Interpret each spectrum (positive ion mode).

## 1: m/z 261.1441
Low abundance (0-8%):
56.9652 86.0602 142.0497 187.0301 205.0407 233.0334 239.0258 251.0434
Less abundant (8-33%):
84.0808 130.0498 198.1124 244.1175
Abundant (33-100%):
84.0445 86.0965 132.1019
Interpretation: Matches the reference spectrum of gamma-Glutamylleucine. Formula C11H20N2O5, ion [M+H]+, structure CC(C)CC(NC(=O)CCC(N)C(=O)O)C(=O)O. A positional isomer or stereoisomer could give the same spectrum. Observed at 1.0 min.
Peak formulas, by exact mass: 84.0445: C4H6NO+ | 86.0602: C4H8NO+ | 86.0965: C5H12N+ | 130.0498: C5H8NO3+ | 132.1019: C6H14NO2+ | 142.0497: C6H8NO3+ | 198.1124: C10H16NO3+ loss of CH5NO2 | 244.1175: C11H18NO5+ loss of NH3

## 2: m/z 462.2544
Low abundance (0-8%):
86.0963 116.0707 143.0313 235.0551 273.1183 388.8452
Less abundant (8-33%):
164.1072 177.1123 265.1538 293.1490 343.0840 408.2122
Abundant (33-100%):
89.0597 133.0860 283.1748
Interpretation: Likely formula C18H36O12 ([M+NH4]+, ion C18H40NO12+). (p = 0.94). Observed at 1.0 min.
Peak formulas, by exact mass: 89.0597: C4H9O2+ | 164.1072: C10H14NO+ | 177.1123: C8H17O4+ | 283.1748: C12H27O7+
Chance of each structure for C18H36O12 [M+NH4]+: OCCOCCOCCOCCOCCOCCOC1OC(CO)C(O)C(O)C1O (in silico) 0.20 | not listed 0.80

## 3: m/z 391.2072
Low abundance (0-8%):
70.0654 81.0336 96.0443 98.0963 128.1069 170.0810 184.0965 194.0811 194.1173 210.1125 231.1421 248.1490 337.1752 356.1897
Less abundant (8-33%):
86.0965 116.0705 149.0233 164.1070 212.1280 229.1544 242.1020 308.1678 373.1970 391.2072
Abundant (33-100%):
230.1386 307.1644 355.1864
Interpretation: Likely formula C17H30N2O8 ([M+H]+, ion C17H31N2O8+). (p = 0.99). Observed at 1.1 min.
Peak formulas, by exact mass: 70.0654: C4H8N+ | 86.0965: C5H12N+ | 96.0443: C5H6NO+ | 98.0963: C6H12N+ | 116.0705: C5H10NO2+ | 128.1069: C7H14NO+ | 149.0233: C8H5O3+ | 164.1070: C10H14NO+ | 194.0811: C10H12NO3+ | 194.1173: C11H16NO2+ | 210.1125: C11H16NO3+ | 212.1280: C11H18NO3+ | 229.1544: C11H21N2O3+ | 230.1386: C11H20NO4+ | 242.1020: C11H16NO5+ | 248.1490: C11H22NO5+ | 307.1644: C16H23N2O4+ loss of CH8O4 | 337.1752: C17H25N2O5+ loss of 3 H2O | 355.1864: C17H27N2O6+ loss of 2 H2O | 373.1970: C17H29N2O7+ loss of H2O | 391.2072: precursor
Chance of each structure for C17H30N2O8 [M+H]+: CC(C)CC(NCC(=O)C(O)C(O)C(O)CO)C(=O)N1CCCC1C(=O)O (in silico) 0.15 | not listed 0.85

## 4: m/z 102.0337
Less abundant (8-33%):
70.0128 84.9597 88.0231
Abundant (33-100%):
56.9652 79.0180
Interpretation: No confident match or formula. Observed at 1.1 min.

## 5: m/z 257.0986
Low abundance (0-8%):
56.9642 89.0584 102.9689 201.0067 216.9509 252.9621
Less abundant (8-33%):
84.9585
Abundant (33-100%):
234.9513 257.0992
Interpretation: No annotation. Observed at 1.1 min.

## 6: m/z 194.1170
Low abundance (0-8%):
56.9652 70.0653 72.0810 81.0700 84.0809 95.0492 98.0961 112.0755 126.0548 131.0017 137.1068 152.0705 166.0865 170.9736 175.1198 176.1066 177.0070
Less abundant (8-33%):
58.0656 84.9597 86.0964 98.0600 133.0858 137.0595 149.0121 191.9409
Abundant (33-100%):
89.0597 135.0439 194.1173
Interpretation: Composition C11H16NO2+; not identified further. (p = 0.98). Observed at 1.2 min.
Peak formulas, by exact mass: 58.0656: C3H8N+ | 70.0653: C4H8N+ | 72.0810: C4H10N+ | 81.0700: C6H9+ | 84.0809: C5H10N+ | 86.0964: C5H12N+ | 95.0492: C6H7O+ loss of C5H9NO | 98.0600: C5H8NO+ loss of C6H8O | 98.0961: C6H12N+ loss of C5H4O2 | 112.0755: C6H10NO+ loss of C5H6O | 126.0548: C6H8NO2+ loss of C5H8 | 135.0439: C8H7O2+ loss of C3H9N | 137.0595: C8H9O2+ loss of C3H7N | 152.0705: C8H10NO2+ loss of C3H6 | 166.0865: C9H12NO2+ loss of C2H4 | 176.1066: C11H14NO+ loss of H2O | 194.1173: precursor

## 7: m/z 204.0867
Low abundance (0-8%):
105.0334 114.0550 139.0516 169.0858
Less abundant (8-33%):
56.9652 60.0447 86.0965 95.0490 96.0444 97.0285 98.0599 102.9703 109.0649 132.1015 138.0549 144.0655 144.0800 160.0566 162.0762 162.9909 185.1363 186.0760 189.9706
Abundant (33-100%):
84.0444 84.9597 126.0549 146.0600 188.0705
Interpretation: Composition C8H14NO5+; not identified further. (p = 0.99). Observed at 1.2 min.
Peak formulas, by exact mass: 60.0447: C2H6NO+ | 84.0444: C4H6NO+ | 86.0965: C5H12N+ | 95.0490: C6H7O+ | 96.0444: C5H6NO+ | 97.0285: C5H5O2+ | 98.0599: C5H8NO+ | 105.0334: C7H5O+ loss of CH9NO4 | 109.0649: C7H9O+ loss of CH5NO4 | 114.0550: C5H8NO2+ loss of C3H6O3 | 126.0549: C6H8NO2+ loss of C2H6O3 | 132.1015: C6H14NO2+ loss of C2O3 | 138.0549: C7H8NO2+ loss of CH6O3 | 144.0655: C6H10NO3+ loss of C2H4O2 | 162.0762: C6H12NO4+ loss of C2H2O | 186.0760: C8H12NO4+ loss of H2O

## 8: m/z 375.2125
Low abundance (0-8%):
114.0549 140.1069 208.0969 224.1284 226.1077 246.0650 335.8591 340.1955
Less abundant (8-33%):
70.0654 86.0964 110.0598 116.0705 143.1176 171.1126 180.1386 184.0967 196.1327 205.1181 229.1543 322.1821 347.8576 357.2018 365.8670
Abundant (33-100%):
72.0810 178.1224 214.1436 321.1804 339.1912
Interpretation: Likely formula C17H30N2O7 ([M+H]+, ion C17H31N2O7+). (p = 0.94). Observed at 1.3 min.
Peak formulas, by exact mass: 70.0654: C4H8N+ | 72.0810: C4H10N+ | 86.0964: C5H12N+ | 110.0598: C6H8NO+ | 114.0549: C5H8NO2+ | 116.0705: C5H10NO2+ | 140.1069: C8H14NO+ | 143.1176: C7H15N2O+ | 171.1126: C8H15N2O2+ | 178.1224: C11H16NO+ | 180.1386: C11H18NO+ | 184.0967: C9H14NO3+ | 196.1327: C11H18NO2+ | 205.1181: C8H17N2O4+ | 214.1436: C11H20NO3+ | 224.1284: C12H18NO3+ | 226.1077: C11H16NO4+ | 229.1543: C11H21N2O3+ | 321.1804: C17H25N2O4+ loss of 3 H2O | 339.1912: C17H27N2O5+ loss of 2 H2O | 357.2018: C17H29N2O6+ loss of H2O

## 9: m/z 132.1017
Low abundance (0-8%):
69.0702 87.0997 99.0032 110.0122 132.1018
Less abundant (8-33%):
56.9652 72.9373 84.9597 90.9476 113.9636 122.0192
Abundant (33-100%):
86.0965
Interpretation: Likely formula C6H13NO2 ([M+H]+, ion C6H14NO2+). (p = 0.97). Observed at 1.3 min.
Peak formulas, by exact mass: 69.0702: C5H9+ loss of CH5NO2 | 86.0965: C5H12N+ loss of CH2O2 | 132.1018: precursor
Chance of each structure for C6H13NO2 [M+H]+: Leucine, CC(C)CC(N)C(=O)O 0.25 | Isoleucine, CCC(C)C(N)C(=O)O 0.12 | Norleucine, CCCCC(N)C(=O)O 0.05 | not listed 0.58

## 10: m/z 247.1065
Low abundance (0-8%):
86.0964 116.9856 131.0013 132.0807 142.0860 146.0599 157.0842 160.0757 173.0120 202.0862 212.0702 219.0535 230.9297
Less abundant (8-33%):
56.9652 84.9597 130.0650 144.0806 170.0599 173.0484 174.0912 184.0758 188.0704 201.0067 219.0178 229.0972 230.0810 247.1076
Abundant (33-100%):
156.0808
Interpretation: Likely formula C13H14N2O3 ([M+H]+, ion C13H15N2O3+). (p = 0.90). Observed at 1.4 min.
Peak formulas, by exact mass: 130.0650: C9H8N+ | 132.0807: C9H10N+ | 142.0860: C7H12NO2+ | 144.0806: C10H10N+ | 146.0599: C9H8NO+ | 156.0808: C11H10N+ loss of C2H5NO3 | 160.0757: C10H10NO+ loss of C3H5NO2 | 170.0599: C11H8NO+ loss of C2H7NO2 | 174.0912: C11H12NO+ loss of C2H3NO2 | 184.0758: C12H10NO+ loss of CH5NO2 | 188.0704: C11H10NO2+ loss of C2H5NO | 202.0862: C12H12NO2+ loss of CH3NO | 212.0702: C13H10NO2+ loss of H2O + NH3 | 229.0972: C13H13N2O2+ loss of H2O | 230.0810: C13H12NO3+ loss of NH3 | 247.1076: precursor
Chance of each structure for C13H14N2O3 [M+H]+: O=C(O)C1Cc2c([nH]c3ccccc23)C(CO)N1 0.43 | 2-amino-5-(1H-indol-3-yl)-4-oxopentanoic acid, NC(CC(=O)Cc1c[nH]c2ccccc12)C(=O)O 0.04 | not listed 0.53

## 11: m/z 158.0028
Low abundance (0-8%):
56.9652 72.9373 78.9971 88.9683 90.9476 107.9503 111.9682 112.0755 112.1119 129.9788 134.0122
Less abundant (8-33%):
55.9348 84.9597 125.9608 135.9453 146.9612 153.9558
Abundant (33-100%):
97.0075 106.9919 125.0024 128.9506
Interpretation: Unknown. Observed at 1.4 min.

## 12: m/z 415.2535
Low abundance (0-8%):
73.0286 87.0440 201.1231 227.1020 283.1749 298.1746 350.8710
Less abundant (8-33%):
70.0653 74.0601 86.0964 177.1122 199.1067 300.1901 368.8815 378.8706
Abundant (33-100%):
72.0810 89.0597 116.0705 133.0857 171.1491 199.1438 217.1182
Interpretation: Likely formula C19H34N4O6 ([M+H]+, ion C19H35N4O6+). (p = 0.96). Observed at 1.4 min.
Peak formulas, by exact mass: 70.0653: C4H8N+ | 72.0810: C4H10N+ | 73.0286: C3H5O2+ | 74.0601: C3H8NO+ | 86.0964: C5H12N+ | 87.0440: C4H7O2+ | 89.0597: C4H9O2+ | 116.0705: C5H10NO2+ | 171.1491: C9H19N2O+ | 177.1122: C8H17O4+ | 199.1067: C9H15N2O3+ | 199.1438: C10H19N2O2+ | 201.1231: C9H17N2O3+ | 217.1182: C9H17N2O4+ | 227.1020: C10H15N2O4+

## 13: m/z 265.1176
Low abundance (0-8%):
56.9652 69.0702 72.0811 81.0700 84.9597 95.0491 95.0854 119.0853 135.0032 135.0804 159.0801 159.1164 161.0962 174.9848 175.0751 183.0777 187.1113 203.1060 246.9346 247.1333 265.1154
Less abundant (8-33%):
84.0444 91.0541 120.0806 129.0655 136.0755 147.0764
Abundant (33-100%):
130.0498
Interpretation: Level 3: C13H16N2O4 | [M+H]+ | Phenylacetylglutamine or isomer | NC(=O)CCC(NC(=O)Cc1ccccc1)C(=O)O. Observed at 1.5 min.
Peak formulas, by exact mass: 84.0444: C4H6NO+ | 91.0541: C7H7+ | 129.0655: C5H9N2O2+ | 130.0498: C5H8NO3+ | 136.0755: C8H10NO+ | 147.0764: C5H11N2O3+ | 265.1154: precursor

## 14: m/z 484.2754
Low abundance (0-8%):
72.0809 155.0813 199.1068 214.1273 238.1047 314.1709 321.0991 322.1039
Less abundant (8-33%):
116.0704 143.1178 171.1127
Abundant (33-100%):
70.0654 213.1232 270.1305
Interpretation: Likely formula C22H37N5O7 ([M+H]+, ion C22H38N5O7+). (p = 0.97). Observed at 1.5 min.
Peak formulas, by exact mass: 70.0654: C4H8N+ | 116.0704: C5H10NO2+ | 143.1178: C7H15N2O+ | 171.1127: C8H15N2O2+ | 199.1068: C9H15N2O3+ | 213.1232: C10H17N2O3+ | 314.1709: C14H24N3O5+
Chance of each structure for C22H37N5O7 [M+H]+: CC(N)C(=O)NC(C(=O)NC(C(=O)N1CCCC1C(=O)N1CCCC1C(=O)O)C(C)O)C(C)C (in silico) 0.16 | not listed 0.84

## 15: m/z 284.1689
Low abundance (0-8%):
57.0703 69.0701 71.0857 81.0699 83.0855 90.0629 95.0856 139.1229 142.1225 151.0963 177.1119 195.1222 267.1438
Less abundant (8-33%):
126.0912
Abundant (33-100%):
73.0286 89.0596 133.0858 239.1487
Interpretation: Likely formula C11H22O7 ([M+NH4]+, ion C11H26NO7+). (p = 0.92). Observed at 1.6 min.
Peak formulas, by exact mass: 57.0703: C4H9+ | 69.0701: C5H9+ | 73.0286: C3H5O2+ | 89.0596: C4H9O2+ | 177.1119: C8H17O4+ | 239.1487: C10H23O6+ loss of CH3NO | 267.1438: C11H23O7+ loss of NH3
Chance of each structure for C11H22O7 [M+NH4]+: O=COCCOCCOCCOCCOCCO (in silico) 0.21 | not listed 0.79

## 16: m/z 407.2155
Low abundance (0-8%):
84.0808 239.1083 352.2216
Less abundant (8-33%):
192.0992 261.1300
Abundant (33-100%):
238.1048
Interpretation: Not annotated. Observed at 1.6 min.

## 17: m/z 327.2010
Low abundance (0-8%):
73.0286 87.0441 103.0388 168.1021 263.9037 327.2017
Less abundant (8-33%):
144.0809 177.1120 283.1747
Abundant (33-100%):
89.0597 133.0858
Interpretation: Best structure, with high confidence: heptaethylene glycol, OCCOCCOCCOCCOCCOCCOCCO (C14H30O8, [M+H]+). (p = 0.97). Observed at 1.7 min.
Peak formulas, by exact mass: 87.0441: C4H7O2+ | 89.0597: C4H9O2+ (*CCOCCO) | 103.0388: C4H7O3+ | 177.1120: C8H17O4+ (*CCOCCOCCOCCO) | 283.1747: C12H27O7+ loss of C2H4O | 327.2017: precursor
Chance of each structure for C14H30O8 [M+H]+: heptaethylene glycol, OCCOCCOCCOCCOCCOCCOCCO 0.97 | not listed 0.03

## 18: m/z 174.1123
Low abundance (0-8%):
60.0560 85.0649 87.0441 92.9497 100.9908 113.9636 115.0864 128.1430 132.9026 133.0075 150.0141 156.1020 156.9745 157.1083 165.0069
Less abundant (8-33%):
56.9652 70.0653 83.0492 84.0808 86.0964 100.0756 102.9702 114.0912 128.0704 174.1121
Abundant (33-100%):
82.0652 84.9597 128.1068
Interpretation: Likely formula C8H15NO3 ([M+H]+, ion C8H16NO3+). (p = 0.94). Observed at 1.7 min.
Peak formulas, by exact mass: 70.0653: C4H8N+ | 82.0652: C5H8N+ loss of C3H8O3 | 83.0492: C5H7O+ loss of C3H9NO2 | 84.0808: C5H10N+ loss of C3H6O3 | 85.0649: C5H9O+ loss of C3H7NO2 | 86.0964: C5H12N+ loss of C3H4O3 | 87.0441: C4H7O2+ loss of C4H9NO | 100.0756: C5H10NO+ loss of C3H6O2 | 114.0912: C6H12NO+ loss of C2H4O2 | 128.0704: C6H10NO2+ loss of C2H6O | 128.1068: C7H14NO+ loss of CH2O2 | 156.1020: C8H14NO2+ loss of H2O | 174.1121: precursor

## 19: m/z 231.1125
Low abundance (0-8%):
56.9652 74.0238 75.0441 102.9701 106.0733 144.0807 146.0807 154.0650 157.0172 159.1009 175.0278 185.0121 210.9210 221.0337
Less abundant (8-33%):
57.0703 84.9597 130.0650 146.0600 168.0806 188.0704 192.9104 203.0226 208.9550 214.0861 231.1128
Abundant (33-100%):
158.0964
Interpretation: Tentative: Tetrahydroharman-3-carboxylic acid (C13H14N2O2, [M+H]+), CC1NC(C(=O)O)Cc2c1[nH]c1ccccc21, or a close isomer. Observed at 1.7 min.
Peak formulas, by exact mass: 74.0238: C2H4NO2+ | 130.0650: C9H8N+ | 144.0807: C10H10N+ loss of C3H5NO2 | 146.0600: C9H8NO+ loss of C4H7NO | 154.0650: C11H8N+ loss of C2H7NO2 | 158.0964: C11H12N+ loss of C2H3NO2 | 168.0806: C12H10N+ loss of CH5NO2 | 188.0704: C11H10NO2+ loss of C2H5N | 214.0861: C13H12NO2+ loss of NH3 | 231.1128: precursor

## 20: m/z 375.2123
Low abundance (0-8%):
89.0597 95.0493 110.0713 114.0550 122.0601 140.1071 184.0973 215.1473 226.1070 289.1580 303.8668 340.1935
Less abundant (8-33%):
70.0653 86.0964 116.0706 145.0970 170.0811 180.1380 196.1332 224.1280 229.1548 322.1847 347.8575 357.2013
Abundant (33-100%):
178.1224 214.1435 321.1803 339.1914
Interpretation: Likely formula C17H30N2O7 ([M+H]+, ion C17H31N2O7+). (p = 0.95). Observed at 1.8 min.
Peak formulas, by exact mass: 70.0653: C4H8N+ | 86.0964: C5H12N+ | 89.0597: C4H9O2+ | 95.0493: C6H7O+ | 114.0550: C5H8NO2+ | 116.0706: C5H10NO2+ | 122.0601: C7H8NO+ | 140.1071: C8H14NO+ | 145.0970: C6H13N2O2+ | 170.0811: C8H12NO3+ | 178.1224: C11H16NO+ | 180.1380: C11H18NO+ | 184.0973: C9H14NO3+ | 196.1332: C11H18NO2+ | 214.1435: C11H20NO3+ | 224.1280: C12H18NO3+ | 226.1070: C11H16NO4+ | 229.1548: C11H21N2O3+ | 321.1803: C17H25N2O4+ loss of 3 H2O | 339.1914: C17H27N2O5+ loss of 2 H2O | 357.2013: C17H29N2O6+ loss of H2O

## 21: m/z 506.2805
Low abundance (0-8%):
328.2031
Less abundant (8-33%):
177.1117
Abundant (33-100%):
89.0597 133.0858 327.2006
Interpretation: Likely formula C20H40O13 ([M+NH4]+, ion C20H44NO13+). (p = 0.96). Observed at 1.8 min.
Peak formulas, by exact mass: 89.0597: C4H9O2+ | 177.1117: C8H17O4+ | 327.2006: C14H31O8+
Chance of each structure for C20H40O13 [M+NH4]+: OCCOCCOCCOCCOCCOCCOCCOC1OC(CO)C(O)C(O)C1O (in silico) 0.20 | not listed 0.80

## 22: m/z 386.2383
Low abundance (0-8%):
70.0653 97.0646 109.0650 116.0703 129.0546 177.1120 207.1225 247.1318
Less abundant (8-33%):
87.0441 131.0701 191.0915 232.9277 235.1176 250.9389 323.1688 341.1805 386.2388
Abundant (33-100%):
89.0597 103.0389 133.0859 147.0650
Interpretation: Likely formula C16H32O9 ([M+NH4]+, ion C16H36NO9+). (p = 0.92). Observed at 1.9 min.
Peak formulas, by exact mass: 87.0441: C4H7O2+ | 89.0597: C4H9O2+ | 97.0646: C6H9O+ | 103.0389: C4H7O3+ | 109.0650: C7H9O+ | 129.0546: C6H9O3+ | 131.0701: C6H11O3+ | 147.0650: C6H11O4+ | 177.1120: C8H17O4+ | 191.0915: C8H15O5+ | 207.1225: C9H19O5+ | 323.1688: C14H27O8+ loss of C2H9NO | 341.1805: C14H29O9+ loss of C2H7N | 386.2388: precursor
Chance of each structure for C16H32O9 [M+NH4]+: CCOC(=O)COCCOCCOCCOCCOCCOCCO 0.13 | not listed 0.87

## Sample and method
Species: Homo sapiens
Mass spectrometer: Q Exactive
Study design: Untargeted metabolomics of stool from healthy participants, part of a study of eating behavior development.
Extract: ethanol-water (9:1)
Material: stool
Clinical group: healthy
Method: C18 RP-UHPLC, Q Exactive, positive mode
Data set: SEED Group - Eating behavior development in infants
